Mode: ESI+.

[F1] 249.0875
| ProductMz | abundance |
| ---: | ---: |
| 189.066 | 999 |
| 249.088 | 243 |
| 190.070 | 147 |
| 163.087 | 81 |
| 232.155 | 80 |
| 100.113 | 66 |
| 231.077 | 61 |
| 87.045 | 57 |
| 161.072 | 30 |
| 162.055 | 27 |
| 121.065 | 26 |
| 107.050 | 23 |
Likely formula C12H12N2O4 ([M+H]+, ion C12H13N2O4+). Confidence 0.85. tR 2.6 min.
Annotated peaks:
  249.088 precursor
  231.077 C12H11N2O3+ (H2O lost)
  189.066 C10H9N2O2+ (C2H4O2 lost)
  163.087 C9H11N2O+ (C3H2O3 lost)
  87.045 C4H7O2+

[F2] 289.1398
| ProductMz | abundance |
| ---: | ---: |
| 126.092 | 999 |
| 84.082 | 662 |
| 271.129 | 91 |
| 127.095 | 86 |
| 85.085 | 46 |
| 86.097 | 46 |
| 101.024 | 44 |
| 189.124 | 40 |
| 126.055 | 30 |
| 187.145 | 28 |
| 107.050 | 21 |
Likely formula C12H20N2O6 ([M+H]+, ion C12H21N2O6+). Confidence 1.00. tR 2.6 min.
Candidates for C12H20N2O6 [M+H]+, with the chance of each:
  6-acetamido-2-(3-carboxypropanoylamino)hexanoic acid, CC(=O)NCCCCC(NC(=O)CCC(=O)O)C(=O)O (in silico), p=0.15
  CC(=O)NC(CCCCNC(=O)CCC(=O)O)C(=O)O (in silico), p=0.05
  other, p=0.80
Annotated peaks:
  271.129 C12H19N2O5+ (H2O lost)
  189.124 C8H17N2O3+
  126.092 C7H12NO+
  101.024 C4H5O3+
  86.097 C5H12N+
  84.082 C5H10N+

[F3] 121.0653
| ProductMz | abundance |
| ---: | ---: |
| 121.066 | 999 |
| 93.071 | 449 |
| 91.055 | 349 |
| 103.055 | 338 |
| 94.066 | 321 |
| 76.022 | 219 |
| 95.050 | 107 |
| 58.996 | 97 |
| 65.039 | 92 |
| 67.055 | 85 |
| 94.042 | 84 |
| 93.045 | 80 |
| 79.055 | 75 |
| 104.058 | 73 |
The ion is C8H9O+. Confidence 1.00. tR 2.8 min.
Annotated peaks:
  121.066 precursor
  103.055 C8H7+ (H2O lost)
  95.050 C6H7O+ (C2H2 lost)
  94.042 C6H6O+•
  93.071 C7H9+ (CO lost)
  91.055 C7H7+ (CH2O lost)
  79.055 C6H7+ (C2H2O lost)
  67.055 C5H7+ (C3H2O lost)
  65.039 C5H5+ (C3H4O lost)

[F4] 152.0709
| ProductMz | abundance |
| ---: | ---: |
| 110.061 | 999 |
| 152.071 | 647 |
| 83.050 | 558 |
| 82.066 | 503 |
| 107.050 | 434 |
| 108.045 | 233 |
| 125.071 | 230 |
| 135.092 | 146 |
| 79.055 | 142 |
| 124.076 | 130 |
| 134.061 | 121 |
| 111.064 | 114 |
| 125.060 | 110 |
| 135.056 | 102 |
The ion is C8H10NO2+. Confidence 1.00. tR 2.6 min.
Annotated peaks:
  152.071 precursor
  134.061 C8H8NO+ (H2O lost)
  125.060 C7H9O2+ (HCN lost)
  124.076 C7H10NO+ (CO lost)
  110.061 C6H8NO+ (C2H2O lost)
  108.045 C6H6NO+ (C2H4O lost)
  107.050 C7H7O+ (CH3NO lost)
  83.050 C5H7O+ (C3H3NO lost)
  82.066 C5H8N+ (C3H2O2 lost)
  79.055 C6H7+ (C2H3NO2 lost)

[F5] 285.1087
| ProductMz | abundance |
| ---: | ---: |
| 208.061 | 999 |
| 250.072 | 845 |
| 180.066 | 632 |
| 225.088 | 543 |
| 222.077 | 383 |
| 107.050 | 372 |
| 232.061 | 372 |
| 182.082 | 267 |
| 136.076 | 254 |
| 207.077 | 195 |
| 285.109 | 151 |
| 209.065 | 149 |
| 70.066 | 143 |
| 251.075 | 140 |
The ion is C12H17N2O6+. Confidence 0.99. tR 2.6 min.
Annotated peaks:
  285.109 precursor
  250.072 C12H12NO5+ (H2O + NH3 lost)
  232.061 C12H10NO4+ (2 H2O + NH3 lost)
  225.088 C10H13N2O4+ (C2H4O2 lost)
  222.077 C11H12NO4+ (CH5NO2 lost)
  208.061 C10H10NO4+ (C2H7NO2 lost)
  207.077 C10H11N2O3+ (C2H6O3 lost)
  182.082 C9H12NO3+
  180.066 C9H10NO3+
  136.076 C8H10NO+
  107.050 C7H7O+
  70.066 C4H8N+

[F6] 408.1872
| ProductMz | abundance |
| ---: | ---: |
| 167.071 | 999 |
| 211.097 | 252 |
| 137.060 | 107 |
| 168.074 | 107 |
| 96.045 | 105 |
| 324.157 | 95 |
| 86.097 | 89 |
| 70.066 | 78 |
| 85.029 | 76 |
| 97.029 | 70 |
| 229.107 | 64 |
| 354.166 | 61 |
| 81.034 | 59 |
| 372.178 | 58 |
Likely formula C17H26O10 ([M+NH4]+, ion C17H30NO10+). Confidence 0.96. tR 2.8 min.
Annotated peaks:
  211.097 C11H15O4+
  167.071 C9H11O3+
  137.060 C8H9O2+
  97.029 C5H5O2+
  85.029 C4H5O2+
  81.034 C5H5O+

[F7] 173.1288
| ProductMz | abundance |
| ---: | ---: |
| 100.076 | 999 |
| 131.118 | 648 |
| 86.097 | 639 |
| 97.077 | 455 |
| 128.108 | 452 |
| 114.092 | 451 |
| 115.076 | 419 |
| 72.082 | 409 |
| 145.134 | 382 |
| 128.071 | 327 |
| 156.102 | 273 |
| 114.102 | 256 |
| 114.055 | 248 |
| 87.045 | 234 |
The ion is C8H17N2O2+. Confidence 0.99. tR 2.7 min.
Annotated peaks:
  156.102 C8H14NO2+ (NH3 lost)
  145.134 C7H17N2O+ (CO lost)
  131.118 C6H15N2O+ (C2H2O lost)
  128.108 C7H14NO+ (CH3NO lost)
  128.071 C6H10NO2+ (C2H7N lost)
  115.076 C6H11O2+ (C2H6N2 lost)
  114.092 C6H12NO+ (C2H5NO lost)
  114.055 C5H8NO2+ (C3H9N lost)
  100.076 C5H10NO+ (C3H7NO lost)
  97.077 C5H9N2+ (C3H8O2 lost)
  87.045 C4H7O2+ (C4H10N2 lost)
  86.097 C5H12N+ (C3H5NO2 lost)
  72.082 C4H10N+

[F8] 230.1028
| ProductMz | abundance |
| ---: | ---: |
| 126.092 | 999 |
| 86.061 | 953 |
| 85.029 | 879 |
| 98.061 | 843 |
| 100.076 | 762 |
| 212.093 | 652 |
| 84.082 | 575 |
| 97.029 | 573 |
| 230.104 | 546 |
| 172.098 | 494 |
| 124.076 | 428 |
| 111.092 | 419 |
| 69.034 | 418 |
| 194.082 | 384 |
The ion is C10H16NO5+. Confidence 1.00. tR 2.8 min.
Candidates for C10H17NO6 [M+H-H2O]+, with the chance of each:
  Linamarin, CC(C)(C#N)OC1OC(CO)C(O)C(O)C1O, p=0.17
  other, p=0.83
Annotated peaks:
  230.104 precursor
  212.093 C10H14NO4+ (H2O lost)
  194.082 C10H12NO3+ (2 H2O lost)
  172.098 C8H14NO3+ (C2H2O2 lost)
  126.092 C7H12NO+
  124.076 C7H10NO+
  100.076 C5H10NO+
  98.061 C5H8NO+
  97.029 C5H5O2+
  86.061 C4H8NO+
  85.029 C4H5O2+
  84.082 C5H10N+
  69.034 C4H5O+

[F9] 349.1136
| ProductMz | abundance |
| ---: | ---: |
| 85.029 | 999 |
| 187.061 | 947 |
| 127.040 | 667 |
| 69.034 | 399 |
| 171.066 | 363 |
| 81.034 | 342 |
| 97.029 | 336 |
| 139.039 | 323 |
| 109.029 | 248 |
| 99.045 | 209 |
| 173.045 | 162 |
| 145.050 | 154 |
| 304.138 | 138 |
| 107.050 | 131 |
Formula C14H20O10 ([M+H]+), rings plus double bonds: 5. No structure assigned. tR 2.7 min.
Annotated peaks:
  187.061 C8H11O5+
  173.045 C7H9O5+
  171.066 C8H11O4+
  145.050 C6H9O4+
  139.039 C7H7O3+
  127.040 C6H7O3+
  109.029 C6H5O2+
  107.050 C7H7O+
  99.045 C5H7O2+
  97.029 C5H5O2+
  85.029 C4H5O2+
  81.034 C5H5O+
  69.034 C4H5O+

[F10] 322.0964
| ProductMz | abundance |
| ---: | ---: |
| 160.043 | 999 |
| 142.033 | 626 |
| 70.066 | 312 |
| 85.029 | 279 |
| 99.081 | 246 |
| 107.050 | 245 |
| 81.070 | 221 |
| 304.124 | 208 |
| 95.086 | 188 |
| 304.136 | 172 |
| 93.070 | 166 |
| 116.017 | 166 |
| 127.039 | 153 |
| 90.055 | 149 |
Likely formula C12H19NO7S ([M+H]+, ion C12H20NO7S+). Confidence 0.95. tR 2.8 min.
Annotated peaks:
  160.043 C6H10NO2S+
  142.033 C6H8NOS+
  127.039 C6H7O3+
  116.017 C4H6NOS+
  107.050 C7H7O+
  99.081 C6H11O+
  95.086 C7H11+
  93.070 C7H9+
  90.055 C3H8NO2+
  85.029 C4H5O2+
  81.070 C6H9+
  70.066 C4H8N+

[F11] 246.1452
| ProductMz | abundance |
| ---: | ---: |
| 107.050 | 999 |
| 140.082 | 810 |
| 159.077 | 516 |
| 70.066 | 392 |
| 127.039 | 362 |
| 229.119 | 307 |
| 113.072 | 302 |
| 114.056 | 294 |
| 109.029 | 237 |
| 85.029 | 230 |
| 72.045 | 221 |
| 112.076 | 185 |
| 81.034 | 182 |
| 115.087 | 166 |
Likely formula C10H19N3O4 ([M+H]+, ion C10H20N3O4+). Confidence 0.77. tR 2.6 min.
Annotated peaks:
  229.119 C10H17N2O4+ (NH3 lost)
  159.077 C6H11N2O3+ (C4H9NO lost)
  140.082 C6H10N3O+
  127.039 C6H7O3+
  115.087 C5H11N2O+
  114.056 C5H8NO2+
  113.072 C5H9N2O+
  112.076 C6H10NO+
  109.029 C6H5O2+
  107.050 C7H7O+
  85.029 C4H5O2+
  81.034 C5H5O+
  72.045 C3H6NO+
  70.066 C4H8N+

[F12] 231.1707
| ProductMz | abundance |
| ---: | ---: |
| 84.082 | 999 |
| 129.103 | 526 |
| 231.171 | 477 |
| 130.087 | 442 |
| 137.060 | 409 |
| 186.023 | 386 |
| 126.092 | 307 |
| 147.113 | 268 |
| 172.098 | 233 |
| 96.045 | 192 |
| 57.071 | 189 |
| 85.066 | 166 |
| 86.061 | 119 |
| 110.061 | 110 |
Likely formula C11H22N2O3 ([M+H]+, ion C11H23N2O3+). Likely class: Carboxylic acids and derivatives. Confidence 0.92. tR 2.6 min.
Candidates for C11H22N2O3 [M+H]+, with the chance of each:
  6-amino-2-(3-methylbutanoylamino)hexanoic acid, CC(C)CC(=O)NC(CCCCN)C(=O)O, p=0.30
  Lys-C5:0, CCCCC(=O)NC(CCCCN)C(=O)O (in silico), p=0.04
  other, p=0.66
Annotated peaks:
  231.171 precursor
  172.098 C8H14NO3+ (C3H9N lost)
  147.113 C6H15N2O2+ (C5H8O lost)
  130.087 C6H12NO2+
  129.103 C6H13N2O+
  126.092 C7H12NO+
  110.061 C6H8NO+
  96.045 C5H6NO+
  86.061 C4H8NO+
  85.066 C5H9O+
  84.082 C5H10N+
  57.071 C4H9+

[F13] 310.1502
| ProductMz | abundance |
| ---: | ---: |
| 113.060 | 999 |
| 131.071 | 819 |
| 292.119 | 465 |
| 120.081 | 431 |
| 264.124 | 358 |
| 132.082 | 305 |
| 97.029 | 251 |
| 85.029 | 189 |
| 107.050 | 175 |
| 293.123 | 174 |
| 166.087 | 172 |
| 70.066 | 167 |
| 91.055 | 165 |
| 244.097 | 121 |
The ion is C12H24NO8+. Confidence 1.00. tR 2.8 min.
Annotated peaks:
  166.087 C9H12NO2+
  131.071 C6H11O3+
  113.060 C6H9O2+
  107.050 C7H7O+
  97.029 C5H5O2+
  91.055 C7H7+
  85.029 C4H5O2+

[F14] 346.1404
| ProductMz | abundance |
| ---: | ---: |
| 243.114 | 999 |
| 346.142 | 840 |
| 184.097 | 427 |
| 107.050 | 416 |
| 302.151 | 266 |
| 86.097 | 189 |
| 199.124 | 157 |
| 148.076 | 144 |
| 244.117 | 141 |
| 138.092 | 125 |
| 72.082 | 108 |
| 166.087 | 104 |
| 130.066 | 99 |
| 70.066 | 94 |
Ion C17H20N3O5+; neutral C17H19N3O5, RDBE 10; structure open. tR 2.8 min.
Annotated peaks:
  346.142 precursor
  302.151 C16H20N3O3+ (CO2 lost)
  243.114 C14H15N2O2+
  199.124 C13H15N2+
  184.097 C9H14NO3+
  166.087 C9H12NO2+
  148.076 C9H10NO+
  138.092 C8H12NO+
  130.066 C9H8N+
  107.050 C7H7O+
  86.097 C5H12N+
  72.082 C4H10N+
  70.066 C4H8N+

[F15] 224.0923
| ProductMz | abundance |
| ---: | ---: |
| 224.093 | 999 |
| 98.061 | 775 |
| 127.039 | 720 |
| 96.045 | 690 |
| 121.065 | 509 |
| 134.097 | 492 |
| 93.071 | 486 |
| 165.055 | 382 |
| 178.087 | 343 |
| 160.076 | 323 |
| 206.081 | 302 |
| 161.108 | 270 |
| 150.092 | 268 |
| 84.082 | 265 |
The ion is C11H14NO4+. Confidence 0.99. tR 2.8 min.
Annotated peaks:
  224.093 precursor
  206.081 C11H12NO3+ (H2O lost)
  178.087 C10H12NO2+ (CH2O2 lost)
  165.055 C9H9O3+ (C2H5NO lost)
  160.076 C10H10NO+ (CH2O2 + H2O lost)
  150.092 C9H12NO+ (C2H2O3 lost)
  134.097 C9H12N+ (C2H2O4 lost)
  127.039 C6H7O3+ (C5H7NO lost)
  121.065 C8H9O+
  98.061 C5H8NO+
  96.045 C5H6NO+
  93.071 C7H9+
  84.082 C5H10N+

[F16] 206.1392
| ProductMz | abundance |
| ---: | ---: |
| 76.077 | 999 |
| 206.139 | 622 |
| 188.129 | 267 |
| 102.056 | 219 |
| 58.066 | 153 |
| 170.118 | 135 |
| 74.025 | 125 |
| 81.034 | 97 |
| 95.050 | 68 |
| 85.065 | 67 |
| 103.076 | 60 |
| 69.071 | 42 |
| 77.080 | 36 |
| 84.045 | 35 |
Dexpanthenol, C9H19NO4, [M+H]+, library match (level 2). SMILES CC(C)(CO)C(O)C(=O)NCCCO. tR 2.7 min.
Annotated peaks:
  206.139 precursor
  188.129 C9H18NO3+ (H2O lost)
  170.118 C9H16NO2+ (2 H2O lost)
  103.076 C5H11O2+
  102.056 C4H8NO2+
  95.050 C6H7O+
  85.065 C5H9O+
  84.045 C4H6NO+
  76.077 C3H10NO+
  74.025 C2H4NO2+
  69.071 C5H9+
  58.066 C3H8N+

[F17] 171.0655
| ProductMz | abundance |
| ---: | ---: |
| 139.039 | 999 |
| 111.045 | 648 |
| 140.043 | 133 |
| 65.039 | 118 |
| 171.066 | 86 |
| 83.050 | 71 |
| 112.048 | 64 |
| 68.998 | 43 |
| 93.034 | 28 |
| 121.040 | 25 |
Likely formula C8H10O4 ([M+H]+, ion C8H11O4+). Confidence 0.92. tR 2.8 min.
Annotated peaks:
  171.066 precursor
  139.039 C7H7O3+ (CH4O lost)
  111.045 C6H7O2+ (C2H4O2 lost)
  83.050 C5H7O+ (C3H4O3 lost)
  68.998 C3HO2+
  65.039 C5H5+

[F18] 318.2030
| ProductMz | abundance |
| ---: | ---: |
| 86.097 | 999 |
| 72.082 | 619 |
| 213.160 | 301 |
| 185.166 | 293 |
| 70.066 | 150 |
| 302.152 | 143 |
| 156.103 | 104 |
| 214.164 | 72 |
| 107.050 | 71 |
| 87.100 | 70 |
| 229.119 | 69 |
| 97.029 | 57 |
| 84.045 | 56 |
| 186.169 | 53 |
Likely formula C14H27N3O5 ([M+H]+, ion C14H28N3O5+). Confidence 0.96. tR 2.8 min.
Candidates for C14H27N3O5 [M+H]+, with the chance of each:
  Val-Ile-Ser, CCC(C)C(NC(=O)C(N)C(C)C)C(=O)NC(CO)C(=O)O, p=0.13
  Val-Leu-Ser, CC(C)CC(NC(=O)C(N)C(C)C)C(=O)NC(CO)C(=O)O, p=0.06
  Ile-Val-Ser, CCC(C)C(N)C(=O)NC(C(=O)NC(CO)C(=O)O)C(C)C, p=0.06
  Leu-Val-Ser, CC(C)CC(N)C(=O)NC(C(=O)NC(CO)C(=O)O)C(C)C, p=0.03
  other, p=0.72
Annotated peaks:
  229.119 C10H17N2O4+ (C4H11NO lost)
  213.160 C11H21N2O2+
  185.166 C10H21N2O+
  156.103 C8H14NO2+
  107.050 C7H7O+
  97.029 C5H5O2+
  86.097 C5H12N+
  84.045 C4H6NO+
  72.082 C4H10N+
  70.066 C4H8N+

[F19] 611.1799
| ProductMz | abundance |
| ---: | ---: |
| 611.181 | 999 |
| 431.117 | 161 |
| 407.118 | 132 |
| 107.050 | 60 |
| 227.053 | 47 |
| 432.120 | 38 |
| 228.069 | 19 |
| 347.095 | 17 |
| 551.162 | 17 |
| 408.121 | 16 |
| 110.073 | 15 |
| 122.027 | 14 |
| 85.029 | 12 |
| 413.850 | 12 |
Likely formula C22H36O18 ([M+Na]+, ion C22H36NaO18+). Likely class: Organooxygen compounds. Confidence 0.95. tR 2.6 min.
Annotated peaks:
  611.181 precursor
  551.162 C20H32NaO16+ (C2H4O2 lost)
  431.117 C16H24NaO12+
  407.118 C14H24NaO12+
  227.053 C8H12NaO6+
  107.050 C7H7O+
  85.029 C4H5O2+

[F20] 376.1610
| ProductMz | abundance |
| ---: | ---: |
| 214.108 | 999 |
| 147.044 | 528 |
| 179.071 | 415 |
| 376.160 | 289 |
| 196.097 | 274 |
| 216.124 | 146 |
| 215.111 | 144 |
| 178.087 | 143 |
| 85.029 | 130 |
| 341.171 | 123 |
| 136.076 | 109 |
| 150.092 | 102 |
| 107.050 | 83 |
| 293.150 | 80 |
Ion formula probably C16H26NO9+. Confidence 0.79. tR 2.7 min.
Annotated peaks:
  376.160 precursor
  216.124 C10H18NO4+
  214.108 C10H16NO4+
  196.097 C10H14NO3+
  179.071 C10H11O3+
  178.087 C10H12NO2+
  150.092 C9H12NO+
  147.044 C9H7O2+
  136.076 C8H10NO+
  107.050 C7H7O+
  85.029 C4H5O2+

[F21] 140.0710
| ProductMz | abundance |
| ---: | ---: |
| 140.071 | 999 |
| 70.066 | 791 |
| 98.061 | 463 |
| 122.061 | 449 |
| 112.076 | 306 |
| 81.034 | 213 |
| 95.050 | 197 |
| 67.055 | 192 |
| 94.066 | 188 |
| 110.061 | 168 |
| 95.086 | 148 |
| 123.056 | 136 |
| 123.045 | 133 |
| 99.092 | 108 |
The ion is C7H10NO2+. Confidence 0.99. tR 2.7 min.
Annotated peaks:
  140.071 precursor
  123.045 C7H7O2+ (NH3 lost)
  122.061 C7H8NO+ (H2O lost)
  112.076 C6H10NO+ (CO lost)
  110.061 C6H8NO+ (CH2O lost)
  98.061 C5H8NO+ (C2H2O lost)
  95.050 C6H7O+ (CH3NO lost)
  94.066 C6H8N+ (CH2O2 lost)
  81.034 C5H5O+ (C2H5NO lost)
  70.066 C4H8N+ (C3H2O2 lost)
  67.055 C5H7+ (C2H3NO2 lost)

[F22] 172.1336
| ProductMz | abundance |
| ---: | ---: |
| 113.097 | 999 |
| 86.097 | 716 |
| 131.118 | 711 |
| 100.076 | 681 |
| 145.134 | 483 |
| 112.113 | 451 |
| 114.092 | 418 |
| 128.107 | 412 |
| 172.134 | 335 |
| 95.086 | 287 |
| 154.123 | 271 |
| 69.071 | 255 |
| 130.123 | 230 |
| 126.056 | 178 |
The ion is C9H18NO2+. Confidence 0.98. tR 2.7 min.
Annotated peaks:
  172.134 precursor
  154.123 C9H16NO+ (H2O lost)
  130.123 C7H16NO+ (C2H2O lost)
  128.107 C7H14NO+ (C2H4O lost)
  114.092 C6H12NO+ (C3H6O lost)
  113.097 C7H13O+ (C2H5NO lost)
  112.113 C7H14N+ (C2H4O2 lost)
  100.076 C5H10NO+ (C4H8O lost)
  95.086 C7H11+ (C2H7NO2 lost)
  86.097 C5H12N+ (C4H6O2 lost)
  69.071 C5H9+

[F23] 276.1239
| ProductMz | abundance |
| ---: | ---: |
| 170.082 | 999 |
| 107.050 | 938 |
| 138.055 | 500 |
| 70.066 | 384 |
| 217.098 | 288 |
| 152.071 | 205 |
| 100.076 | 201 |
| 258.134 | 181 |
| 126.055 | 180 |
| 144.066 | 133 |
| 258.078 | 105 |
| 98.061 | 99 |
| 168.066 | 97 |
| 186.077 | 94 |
The ion is C15H18NO4+. Confidence 0.91. tR 2.7 min.
Annotated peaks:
  186.077 C8H12NO4+ (C7H6 lost)
  170.082 C8H12NO3+
  168.066 C8H10NO3+
  152.071 C8H10NO2+
  144.066 C6H10NO3+
  138.055 C7H8NO2+
  126.055 C6H8NO2+
  107.050 C7H7O+
  100.076 C5H10NO+
  98.061 C5H8NO+
  70.066 C4H8N+

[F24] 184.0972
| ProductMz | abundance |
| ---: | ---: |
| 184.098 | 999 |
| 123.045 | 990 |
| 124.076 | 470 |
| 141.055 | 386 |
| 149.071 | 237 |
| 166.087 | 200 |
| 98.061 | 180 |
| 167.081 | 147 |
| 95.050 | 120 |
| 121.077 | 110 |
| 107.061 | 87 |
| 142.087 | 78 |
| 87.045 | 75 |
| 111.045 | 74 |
The ion is C9H14NO3+. Confidence 1.00. tR 2.7 min.
Annotated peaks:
  184.098 precursor
  166.087 C9H12NO2+ (H2O lost)
  142.087 C7H12NO2+ (C2H2O lost)
  141.055 C7H9O3+ (C2H5N lost)
  124.076 C7H10NO+ (C2H4O2 lost)
  123.045 C7H7O2+ (C2H7NO lost)
  111.045 C6H7O2+ (C3H7NO lost)
  98.061 C5H8NO+ (C4H6O2 lost)
  95.050 C6H7O+ (C3H7NO2 lost)
  87.045 C4H7O2+ (C5H7NO lost)

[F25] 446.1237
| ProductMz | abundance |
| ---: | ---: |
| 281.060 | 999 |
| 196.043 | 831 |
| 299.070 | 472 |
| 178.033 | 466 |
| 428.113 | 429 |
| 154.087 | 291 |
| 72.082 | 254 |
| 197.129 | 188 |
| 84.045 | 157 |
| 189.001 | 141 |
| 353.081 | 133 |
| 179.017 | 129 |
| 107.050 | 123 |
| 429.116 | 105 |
Likely formula C17H23N3O9S ([M+H]+, ion C17H24N3O9S+). Confidence 0.94. tR 2.6 min.
Annotated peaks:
  281.060 C12H13N2O4S+
  197.129 C10H17N2O2+
  196.043 C9H10NO2S+
  179.017 C9H7O2S+
  178.033 C9H8NOS+
  154.087 C8H12NO2+
  107.050 C7H7O+
  84.045 C4H6NO+
  72.082 C4H10N+

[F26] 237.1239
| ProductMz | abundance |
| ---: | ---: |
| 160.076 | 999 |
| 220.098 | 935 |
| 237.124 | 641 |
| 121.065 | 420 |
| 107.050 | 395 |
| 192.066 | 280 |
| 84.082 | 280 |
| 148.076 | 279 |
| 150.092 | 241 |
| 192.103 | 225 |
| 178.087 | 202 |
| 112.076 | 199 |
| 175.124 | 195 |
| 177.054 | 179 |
The ion is C12H17N2O3+. Confidence 0.99. tR 2.8 min.
Annotated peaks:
  237.124 precursor
  220.098 C12H14NO3+ (NH3 lost)
  192.103 C11H14NO2+ (CH3NO lost)
  178.087 C10H12NO2+ (C2H5NO lost)
  175.124 C11H15N2+ (CH2O3 lost)
  160.076 C10H10NO+ (C2H7NO2 lost)
  150.092 C9H12NO+ (C3H5NO2 lost)
  148.076 C9H10NO+ (C3H7NO2 lost)
  121.065 C8H9O+
  112.076 C6H10NO+
  107.050 C7H7O+
  84.082 C5H10N+

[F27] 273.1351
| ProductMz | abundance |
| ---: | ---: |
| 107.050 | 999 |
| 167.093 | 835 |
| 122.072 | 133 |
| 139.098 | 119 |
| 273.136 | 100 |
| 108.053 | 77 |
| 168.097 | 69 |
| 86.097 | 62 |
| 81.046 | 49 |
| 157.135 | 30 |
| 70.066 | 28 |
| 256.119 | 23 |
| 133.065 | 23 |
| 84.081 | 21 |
Formula only (level 4): C14H16N4O2, [M+H]+. tR 2.7 min.
Annotated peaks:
  273.136 precursor
  167.093 C7H11N4O+
  139.098 C6H11N4+
  122.072 C6H8N3+
  107.050 C7H7O+
  86.097 C5H12N+
  81.046 C4H5N2+

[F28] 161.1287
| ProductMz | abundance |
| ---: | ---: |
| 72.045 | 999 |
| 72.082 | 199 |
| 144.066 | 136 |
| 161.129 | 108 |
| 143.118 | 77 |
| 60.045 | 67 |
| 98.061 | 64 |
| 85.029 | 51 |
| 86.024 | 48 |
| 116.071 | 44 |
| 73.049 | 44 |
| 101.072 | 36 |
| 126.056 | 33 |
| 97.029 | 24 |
The ion is C7H17N2O2+. Confidence 1.00. tR 2.6 min.
Annotated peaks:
  161.129 precursor
  143.118 C7H15N2O+ (H2O lost)
  116.071 C5H10NO2+ (C2H7N lost)
  98.061 C5H8NO+ (C2H9NO lost)
  86.024 C3H4NO2+ (C4H13N lost)
  85.029 C4H5O2+ (C3H12N2 lost)
  72.082 C4H10N+ (C3H7NO2 lost)
  72.045 C3H6NO+ (C4H11NO lost)
  60.045 C2H6NO+

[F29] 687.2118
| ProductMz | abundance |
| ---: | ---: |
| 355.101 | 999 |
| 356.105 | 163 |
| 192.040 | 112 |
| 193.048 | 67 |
The ion is C28H40NaO18+. Confidence 0.94. tR 2.8 min.
Annotated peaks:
  355.101 C14H20NaO9+
  193.048 C8H10NaO4+
  192.040 C8H9NaO4+•

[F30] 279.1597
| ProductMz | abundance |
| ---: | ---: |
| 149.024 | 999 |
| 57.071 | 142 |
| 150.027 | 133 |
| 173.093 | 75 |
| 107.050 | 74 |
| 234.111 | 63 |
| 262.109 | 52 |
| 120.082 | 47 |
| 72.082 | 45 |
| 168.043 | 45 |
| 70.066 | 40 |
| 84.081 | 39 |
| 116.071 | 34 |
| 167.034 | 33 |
Likely formula C16H22O4 ([M+H]+, ion C16H23O4+). Likely class: Benzene and substituted derivatives. Confidence 0.93. tR 2.8 min.
Candidates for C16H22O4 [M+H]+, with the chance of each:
  Dibutyl phthalate, CCCCOC(=O)c1ccccc1C(=O)OCCCC, p=0.10
  Octyl hydrogen phthalate, CCCCCCCCOC(=O)c1ccccc1C(=O)O, p=0.08
  Diisobutyl phthalate, CC(C)COC(=O)c1ccccc1C(=O)OCC(C)C, p=0.06
  Butyl isobutyl phthalate, CCCCOC(=O)c1ccccc1C(=O)OCC(C)C, p=0.03
  other, p=0.73
Annotated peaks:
  149.024 C8H5O3+
  107.050 C7H7O+
  57.071 C4H9+

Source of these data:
Source: Cyrtopodium glutiniferum
Mass spectrometer: Q Exactive Plus
Preparation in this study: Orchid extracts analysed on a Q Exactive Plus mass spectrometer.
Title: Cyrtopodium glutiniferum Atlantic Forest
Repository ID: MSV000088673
